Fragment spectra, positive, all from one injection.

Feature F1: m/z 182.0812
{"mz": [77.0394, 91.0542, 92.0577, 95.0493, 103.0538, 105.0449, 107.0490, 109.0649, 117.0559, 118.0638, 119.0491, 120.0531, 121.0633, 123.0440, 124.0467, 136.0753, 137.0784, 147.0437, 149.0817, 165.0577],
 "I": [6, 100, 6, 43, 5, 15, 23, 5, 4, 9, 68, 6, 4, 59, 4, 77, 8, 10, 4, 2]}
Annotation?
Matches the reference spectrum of Tyrosine. Formula C9H11NO3, ion [M+H]+, structure NC(Cc1ccc(O)cc1)C(=O)O. No standard was run, so an isomer is possible. tR 0.3 min.
Peak assignments: 147.0437 C9H7O2+ | 136.0753 C8H10NO+ tyrosine immonium | 123.0440 C7H7O2+ | 119.0491 C8H7O+ | 109.0649 C7H9O+ (piece *Cc1ccc(O)cc1) | 107.0490 C7H7O+ hydroxybenzyl | 103.0538 C8H7+ | 95.0493 C6H7O+ (piece *c1ccc(O)cc1) | 91.0542 C7H7+ benzyl/tropylium | 77.0394 C6H5+ phenyl

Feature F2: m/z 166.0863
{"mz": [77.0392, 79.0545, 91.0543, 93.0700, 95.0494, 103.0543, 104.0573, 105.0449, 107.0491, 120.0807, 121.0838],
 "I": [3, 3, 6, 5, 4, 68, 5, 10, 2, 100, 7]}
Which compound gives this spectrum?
Phenylalanine, C9H11NO2, [M+H]+, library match (level 2). SMILES NC(Cc1ccccc1)C(=O)O. tR 0.5 min.
Peak assignments: 120.0807 C8H10N+ phenylalanine immonium | 103.0543 C8H7+ | 95.0494 C6H7O+ | 93.0700 C7H9+ (piece *Cc1ccccc1) | 91.0543 C7H7+ benzyl/tropylium | 79.0545 C6H7+ (piece *c1ccccc1)

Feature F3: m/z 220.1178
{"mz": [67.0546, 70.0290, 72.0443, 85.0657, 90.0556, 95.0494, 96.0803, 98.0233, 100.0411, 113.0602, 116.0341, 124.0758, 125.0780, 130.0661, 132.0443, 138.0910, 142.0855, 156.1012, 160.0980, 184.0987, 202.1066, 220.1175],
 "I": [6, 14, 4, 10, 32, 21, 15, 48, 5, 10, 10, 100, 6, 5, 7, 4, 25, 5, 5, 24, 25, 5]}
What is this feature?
C9H17NO5, [M+H]+: pantothenic acid or an isomer (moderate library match). C(O)C(C)(C)C(O)C(=O)NCCC(=O)O. tR 0.6 min.
Peak assignments: 220.1175 C9H18NO5+ precursor | 202.1066 C9H16NO4+ | 156.1012 C8H14NO2+ | 142.0855 C7H12NO2+ | 124.0758 C7H10NO+ | 116.0341 C4H6NO3+ | 113.0602 C6H9O2+ | 98.0233 C4H4NO2+ | 96.0803 C6H10N+ | 95.0494 C6H7O+ | 90.0556 C3H8NO2+ | 85.0657 C5H9O+ | 72.0443 C3H6NO+ | 70.0290 C3H4NO+ | 67.0546 C5H7+

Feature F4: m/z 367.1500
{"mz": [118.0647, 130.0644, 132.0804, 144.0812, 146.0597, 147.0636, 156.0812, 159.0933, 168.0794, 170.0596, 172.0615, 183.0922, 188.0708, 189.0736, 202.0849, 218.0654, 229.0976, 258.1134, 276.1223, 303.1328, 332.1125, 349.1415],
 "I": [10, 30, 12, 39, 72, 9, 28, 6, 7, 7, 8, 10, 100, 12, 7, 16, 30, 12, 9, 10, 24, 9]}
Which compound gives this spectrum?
C17H22N2O7, [M+H]+: 1-beta-D-Glucopyranosyl-L-tryptophan or an isomer (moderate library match). NC(Cc1cn(C2OC(CO)C(O)C(O)C2O)c2ccccc12)C(=O)O. tR 0.8 min.
Peak assignments: 332.1125 C17H18NO6+ | 303.1328 C16H19N2O4+ | 276.1223 C15H18NO4+ | 258.1134 C15H16NO3+ | 229.0976 C13H13N2O2+ | 218.0654 C8H12NO6+ | 188.0708 C11H10NO2+ | 183.0922 C12H11N2+ | 170.0596 C11H8NO+ | 156.0812 C11H10N+ | 146.0597 C9H8NO+ | 144.0812 C10H10N+ | 132.0804 C9H10N+ | 130.0644 C9H8N+ | 118.0647 C8H8N+

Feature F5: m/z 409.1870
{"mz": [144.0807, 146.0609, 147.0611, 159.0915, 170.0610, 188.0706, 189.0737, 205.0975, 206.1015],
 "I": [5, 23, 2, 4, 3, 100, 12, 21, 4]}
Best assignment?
Ion formula C22H25N4O4+; adduct and structure open. Class: Indoles and derivatives. tR 0.9 min.
Peak assignments: 205.0975 C11H13N2O2+ | 188.0706 C11H10NO2+ | 159.0915 C10H11N2+ | 146.0609 C9H8NO+ | 144.0807 C10H10N+
Candidates for C11H12N2O2 [2M+H]+, with the chance of each: Tryptophan, NC(Cc1c[nH]c2ccccc12)C(=O)O 0.30 | not listed 0.70

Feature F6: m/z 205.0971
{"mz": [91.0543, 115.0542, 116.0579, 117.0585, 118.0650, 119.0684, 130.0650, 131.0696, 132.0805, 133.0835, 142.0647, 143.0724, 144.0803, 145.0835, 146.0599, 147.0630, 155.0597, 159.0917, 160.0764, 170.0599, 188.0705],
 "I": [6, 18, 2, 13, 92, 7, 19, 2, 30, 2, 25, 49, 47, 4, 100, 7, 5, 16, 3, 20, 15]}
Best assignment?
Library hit: Tryptophan; C11H12N2O2; [M+H]+; NC(Cc1c[nH]c2ccccc12)C(=O)O. A positional isomer or stereoisomer could give the same spectrum. tR 0.9 min.
Peak assignments: 188.0705 C11H10NO2+ | 170.0599 C11H8NO+ | 159.0917 C10H11N2+ tryptophan immonium | 146.0599 C9H8NO+ | 144.0803 C10H10N+ | 143.0724 C10H9N+• | 142.0647 C10H8N+ | 132.0805 C9H10N+ (piece *Cc1c[nH]c2ccccc12) | 130.0650 C9H8N+ indolylmethyl (quinolinium) | 118.0650 C8H8N+ (piece *c1c[nH]c2ccccc12) | 115.0542 C9H7+ | 91.0543 C7H7+

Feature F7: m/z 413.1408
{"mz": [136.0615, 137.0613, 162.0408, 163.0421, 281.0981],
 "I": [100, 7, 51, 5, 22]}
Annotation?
Level 2: N6-Threonylcarbamoyladenosine | C15H20N6O8 | [M+H]+ | CC(O)C(NC(=O)Nc1ncnc2c1ncn2C1OC(CO)C(O)C1O)C(=O)O. tR 2.5 min.
Peak assignments: 281.0981 C9H17N2O8+ | 162.0408 C6H4N5O+ | 136.0615 C5H6N5+ protonated adenine

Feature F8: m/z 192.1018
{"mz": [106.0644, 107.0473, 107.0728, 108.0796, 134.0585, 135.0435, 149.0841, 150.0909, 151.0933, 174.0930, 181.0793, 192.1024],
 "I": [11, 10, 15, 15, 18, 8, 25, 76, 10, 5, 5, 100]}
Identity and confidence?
Ion formula C11H14NO2+; adduct and structure open. tR 2.7 min.
Peak assignments: 192.1024 C11H14NO2+ precursor | 150.0909 C9H12NO+ | 149.0841 C9H11NO+• | 135.0435 C8H7O2+ | 107.0728 C7H9N+• | 106.0644 C7H8N+

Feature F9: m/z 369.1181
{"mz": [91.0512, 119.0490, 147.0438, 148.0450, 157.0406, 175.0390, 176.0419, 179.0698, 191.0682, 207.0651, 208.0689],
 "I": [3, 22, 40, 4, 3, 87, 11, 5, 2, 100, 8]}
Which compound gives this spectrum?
Ion formula C17H21O9+; adduct and structure open. tR 2.9 min.
Peak assignments: 207.0651 C11H11O4+ | 179.0698 C10H11O3+ | 175.0390 C10H7O3+ | 147.0438 C9H7O2+ | 119.0490 C8H7O+

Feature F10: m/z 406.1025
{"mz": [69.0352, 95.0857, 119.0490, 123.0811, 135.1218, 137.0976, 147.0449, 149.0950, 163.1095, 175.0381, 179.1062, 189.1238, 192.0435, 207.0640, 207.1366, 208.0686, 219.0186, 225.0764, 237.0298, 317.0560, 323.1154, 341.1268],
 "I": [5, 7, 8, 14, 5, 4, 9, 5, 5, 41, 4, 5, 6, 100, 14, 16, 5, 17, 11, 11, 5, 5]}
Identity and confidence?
No confident match or formula. tR 3.2 min.

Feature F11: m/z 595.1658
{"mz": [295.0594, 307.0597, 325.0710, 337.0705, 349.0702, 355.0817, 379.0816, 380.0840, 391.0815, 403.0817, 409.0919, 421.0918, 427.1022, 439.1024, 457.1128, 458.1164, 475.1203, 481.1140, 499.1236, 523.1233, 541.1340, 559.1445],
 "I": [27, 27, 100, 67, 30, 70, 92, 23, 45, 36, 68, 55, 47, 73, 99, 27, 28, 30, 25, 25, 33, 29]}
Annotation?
C27H30O15, seen as [M+H]+. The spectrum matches Vicenin 2, c1(-c2ccc(O)cc2)cc(=O)c2c(O)c(C3OC(CO)C(O)C(O)C3O)c(O)c(C3OC(CO)C(O)C(O)C3O)c2o1 (MSI level 2). The isomer 5,7-dihydroxy-3-(4-hydroxyphenyl)-6,8-bis[3,4,5-trihydroxy-6-(hydroxymethyl)oxan-2-yl]chromen-4-one (O=c1c(-c2ccc(O)cc2)coc2c(C3OC(CO)C(O)C(O)C3O)c(O)c(C3OC(CO)C(O)C(O)C3O)c(O)c12) fits about as well. tR 3.3 min.
Peak assignments: 559.1445 C27H27O13+ | 541.1340 C27H25O12+ | 523.1233 C27H23O11+ | 499.1236 C25H23O11+ | 481.1140 C25H21O10+ | 457.1128 C23H21O10+ | 427.1022 C22H19O9+ | 355.0817 C19H15O7+ | 337.0705 C19H13O6+ | 325.0710 C18H13O6+ | 307.0597 C18H11O5+ | 295.0594 C17H11O5+

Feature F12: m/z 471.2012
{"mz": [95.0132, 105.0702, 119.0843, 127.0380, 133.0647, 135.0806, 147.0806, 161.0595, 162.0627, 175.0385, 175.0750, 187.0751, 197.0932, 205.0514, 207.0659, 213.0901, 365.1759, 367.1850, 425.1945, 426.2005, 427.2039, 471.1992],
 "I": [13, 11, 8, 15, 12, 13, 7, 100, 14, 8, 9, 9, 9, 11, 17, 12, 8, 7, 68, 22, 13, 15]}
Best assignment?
C26H30O8, [M+H]+: Limonin or an isomer (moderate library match). CC1(C)OC2CC(=O)OCC23C1CC(=O)C1(C)C3CCC2(C)C(c3ccoc3)OC(=O)C3OC321. tR 3.7 min.
Peak assignments: 471.1992 C26H31O8+ precursor | 425.1945 C25H29O6+ | 365.1759 C23H25O4+ | 213.0901 C14H13O2+ | 187.0751 C12H11O2+ | 175.0750 C11H11O2+ | 161.0595 C10H9O2+ | 147.0806 C10H11O+ | 135.0806 C9H11O+ | 133.0647 C9H9O+ | 105.0702 C8H9+ | 95.0132 C5H3O2+

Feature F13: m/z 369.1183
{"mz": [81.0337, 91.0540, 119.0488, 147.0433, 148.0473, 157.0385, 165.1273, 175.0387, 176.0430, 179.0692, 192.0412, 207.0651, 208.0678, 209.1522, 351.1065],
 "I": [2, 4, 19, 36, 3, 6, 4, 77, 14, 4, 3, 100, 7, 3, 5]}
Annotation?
Ion formula C17H21O9+; adduct and structure open. tR 3.9 min.
Peak assignments: 351.1065 C17H19O8+ | 207.0651 C11H11O4+ | 175.0387 C10H7O3+ | 147.0433 C9H7O2+ | 119.0488 C8H7O+ | 91.0540 C7H7+

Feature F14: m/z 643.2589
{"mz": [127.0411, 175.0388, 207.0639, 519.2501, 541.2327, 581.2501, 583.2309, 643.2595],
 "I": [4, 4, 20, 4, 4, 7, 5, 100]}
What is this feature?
No confident match or formula. tR 4.7 min.

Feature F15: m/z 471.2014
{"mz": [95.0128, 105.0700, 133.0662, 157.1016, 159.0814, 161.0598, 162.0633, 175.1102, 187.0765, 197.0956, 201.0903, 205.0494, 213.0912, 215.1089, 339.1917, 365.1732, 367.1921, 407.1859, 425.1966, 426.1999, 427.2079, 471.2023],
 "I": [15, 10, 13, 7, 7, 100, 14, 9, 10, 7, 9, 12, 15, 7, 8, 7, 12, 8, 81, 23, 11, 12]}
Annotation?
[M+H]+ of C26H30O8. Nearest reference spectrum Limonin, CC1(C)OC2CC(=O)OCC23C1CC(=O)C1(C)C3CCC2(C)C(c3ccoc3)OC(=O)C3OC321; the fit is partial, so an isomer is as likely. tR 5.5 min.
Peak assignments: 471.2023 C26H31O8+ precursor | 425.1966 C25H29O6+ | 407.1859 C25H27O5+ | 213.0912 C14H13O2+ | 205.0494 C11H9O4+ | 201.0903 C13H13O2+ | 197.0956 C14H13O+ | 161.0598 C10H9O2+ | 159.0814 C11H11O+ | 157.1016 C12H13+ | 105.0700 C8H9+ | 95.0128 C5H3O2+

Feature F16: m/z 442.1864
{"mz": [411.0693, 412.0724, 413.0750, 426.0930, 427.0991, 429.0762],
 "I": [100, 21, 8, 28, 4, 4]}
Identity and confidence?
Unknown. tR 6.0 min.

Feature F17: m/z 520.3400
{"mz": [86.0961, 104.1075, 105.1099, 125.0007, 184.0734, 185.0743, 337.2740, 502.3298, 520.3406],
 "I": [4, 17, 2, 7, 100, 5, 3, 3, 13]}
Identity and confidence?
Fragments are those of a lysophosphatidylcholine. Mass fits LPC 18:2, C26H50NO7P, as [M+H]+. The chain is known only by its carbons and double bonds. tR 6.8 min.
Peak assignments: 520.3406 C26H51NO7P+ precursor | 184.0734 C5H15NO4P+ | 125.0007 C2H6O4P+ | 104.1075 C5H14NO+

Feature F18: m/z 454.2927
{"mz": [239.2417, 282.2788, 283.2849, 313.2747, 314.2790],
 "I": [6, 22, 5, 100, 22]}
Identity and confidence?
Fragments are those of a lysophosphatidylethanolamine. Mass fits LPE 16:0, C21H44NO7P, as [M+H]+. tR 7.0 min.
Peak assignments: 313.2747 C19H37O3+ | 282.2788 C18H36NO+

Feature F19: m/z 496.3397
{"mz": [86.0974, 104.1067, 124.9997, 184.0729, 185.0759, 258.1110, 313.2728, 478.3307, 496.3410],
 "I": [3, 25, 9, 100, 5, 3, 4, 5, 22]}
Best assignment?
LPC 16:0, C24H50NO7P, [M+H]+; lysophosphatidylcholine by its class-specific fragments. The spectrum gives chain length, not branching or attachment site. tR 7.0 min.
Peak assignments: 496.3410 C24H51NO7P+ precursor | 478.3307 C24H49NO6P+ | 184.0729 C5H15NO4P+ | 124.9997 C2H6O4P+ | 104.1067 C5H14NO+

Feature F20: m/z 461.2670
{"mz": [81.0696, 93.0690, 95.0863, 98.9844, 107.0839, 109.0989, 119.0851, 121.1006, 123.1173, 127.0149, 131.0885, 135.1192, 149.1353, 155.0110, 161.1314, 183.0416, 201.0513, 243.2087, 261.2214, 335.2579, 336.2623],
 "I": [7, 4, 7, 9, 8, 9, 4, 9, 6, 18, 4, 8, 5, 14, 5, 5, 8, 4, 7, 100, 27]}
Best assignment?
C23H42O7P+; most likely C23H41O7P as [M+H]+. No structure assigned. tR 7.0 min.
Peak assignments: 335.2579 C21H35O3+ | 261.2214 C18H29O+ | 201.0513 C5H14O6P+ | 183.0416 C5H12O5P+ | 155.0110 C3H8O5P+ | 127.0149 C2H8O4P+ | 123.1173 C9H15+ | 121.1006 C9H13+ | 98.9844 H4O4P+ | 95.0863 C7H11+ | 93.0690 C7H9+ | 81.0696 C6H9+
Candidates for C23H41O7P [M+H]+, with the chance of each: CCC=CCC=CCC=CCCCCCCCC(=O)OCC(O)COP(=O)(O)OCC 0.44 | CCC=CCC=CCC=CCCCCCCCC(=O)OC(CO)COP(=O)(O)OCC (in silico) 0.04 | not listed 0.52

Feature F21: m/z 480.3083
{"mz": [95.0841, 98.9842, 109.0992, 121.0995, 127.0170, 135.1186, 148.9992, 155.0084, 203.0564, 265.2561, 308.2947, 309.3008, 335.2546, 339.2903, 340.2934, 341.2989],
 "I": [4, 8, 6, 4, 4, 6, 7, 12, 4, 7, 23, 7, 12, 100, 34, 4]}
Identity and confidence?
Lipid: LPE 18:1 (C23H46NO7P, [M+H]+). tR 7.1 min.
Peak assignments: 339.2903 C21H39O3+ | 308.2947 C20H38NO+ | 148.9992 C4H6O4P+ | 98.9842 H4O4P+

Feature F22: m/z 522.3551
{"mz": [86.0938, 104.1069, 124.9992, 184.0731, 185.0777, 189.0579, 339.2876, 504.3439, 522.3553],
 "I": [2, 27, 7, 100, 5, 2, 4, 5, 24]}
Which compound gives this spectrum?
lysophosphatidylcholine; LPC 18:1; C26H52NO7P; [M+H]+. Double-bond position and branching are not determined. tR 7.2 min.
Peak assignments: 522.3553 C26H53NO7P+ precursor | 504.3439 C26H51NO6P+ | 184.0731 C5H15NO4P+ | 124.9992 C2H6O4P+ | 104.1069 C5H14NO+

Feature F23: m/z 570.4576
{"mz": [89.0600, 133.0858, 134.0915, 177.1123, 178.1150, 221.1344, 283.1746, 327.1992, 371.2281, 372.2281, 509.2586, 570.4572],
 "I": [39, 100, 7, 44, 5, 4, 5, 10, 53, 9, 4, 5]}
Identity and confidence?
C29H64NO9+; most likely C29H60O9 as [M+NH4]+. No structure assigned. Class: Organooxygen compounds. tR 8.1 min.
Peak assignments: 570.4572 C29H64NO9+ precursor | 371.2281 C16H35O9+ | 283.1746 C12H27O7+ | 177.1123 C8H17O4+ | 133.0858 C6H13O3+ | 89.0600 C4H9O2+
Candidates for C29H60O9 [M+NH4]+, with the chance of each: CCCCCCCCCCCC(C)OCCOCCOCCOCCOCCOCCOCCOCCO 0.26 | CCCCCCCCCCCCCOCCOCCOCCOCCOCCOCCOCCOCCO 0.14 | CCCCCCCCCCC(CC)OCCOCCOCCOCCOCCOCCOCCOCCO (in silico) 0.04 | CCCCCCC(CCCCCC)OCCOCCOCCOCCOCCOCCOCCOCCO (in silico) 0.03 | not listed 0.53

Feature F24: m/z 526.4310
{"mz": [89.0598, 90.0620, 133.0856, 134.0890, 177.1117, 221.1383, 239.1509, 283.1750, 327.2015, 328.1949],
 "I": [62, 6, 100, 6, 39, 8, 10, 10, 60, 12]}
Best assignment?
C27H60NO8+; most likely C27H56O8 as [M+NH4]+. No structure assigned. Class: Organooxygen compounds. tR 8.1 min.
Peak assignments: 327.2015 C14H31O8+ | 283.1750 C12H27O7+ | 239.1509 C13H21NO3+•
Candidates for C27H56O8 [M+NH4]+, with the chance of each: CCCCCCCCCCCCCOCCOCCOCCOCCOCCOCCOCCO 0.19 | CCCCCCCCCCCC(C)OCCOCCOCCOCCOCCOCCOCCO (in silico) 0.10 | not listed 0.71

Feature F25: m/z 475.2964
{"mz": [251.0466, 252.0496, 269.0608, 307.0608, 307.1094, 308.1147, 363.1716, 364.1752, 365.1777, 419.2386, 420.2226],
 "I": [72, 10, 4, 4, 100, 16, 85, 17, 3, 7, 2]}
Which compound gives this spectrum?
C28H44O4P+; most likely C28H43O4P as [M+H]+. No structure assigned. tR 8.3 min.
Peak assignments: 363.1716 C20H28O4P+ | 307.1094 C16H20O4P+ | 251.0466 C12H12O4P+
Candidates for C28H43O4P [M+H]+, with the chance of each: bis(2,4-ditert-butylphenyl) hydrogen phosphate, CC(C)(C)c1ccc(OP(=O)(O)Oc2ccc(C(C)(C)C)cc2C(C)(C)C)c(C(C)(C)C)c1 0.30 | bis(2,6-ditert-butylphenyl) hydrogen phosphate, CC(C)(C)c1cccc(C(C)(C)C)c1OP(=O)(O)Oc1c(C(C)(C)C)cccc1C(C)(C)C 0.07 | CC(C)(C)CC(C)(C)c1ccc(OP(=O)(O)Oc2ccc(C(C)(C)CC(C)(C)C)cc2)cc1 0.04 | bis(3,5-ditert-butylphenyl) hydrogen phosphate, CC(C)(C)c1cc(OP(=O)(O)Oc2cc(C(C)(C)C)cc(C(C)(C)C)c2)cc(C(C)(C)C)c1 0.03 | not listed 0.56

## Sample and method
Source given for the study: food metagenome
MS platform: maXis
Material: Grapefruit_raw
Food category: food_source_plant
Setting: solid material, frozen
Extract: ethanol-water (19:1)
Method: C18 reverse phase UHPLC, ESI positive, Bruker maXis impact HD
Project: GFOP - Food - Beverage - Data set 1
Repository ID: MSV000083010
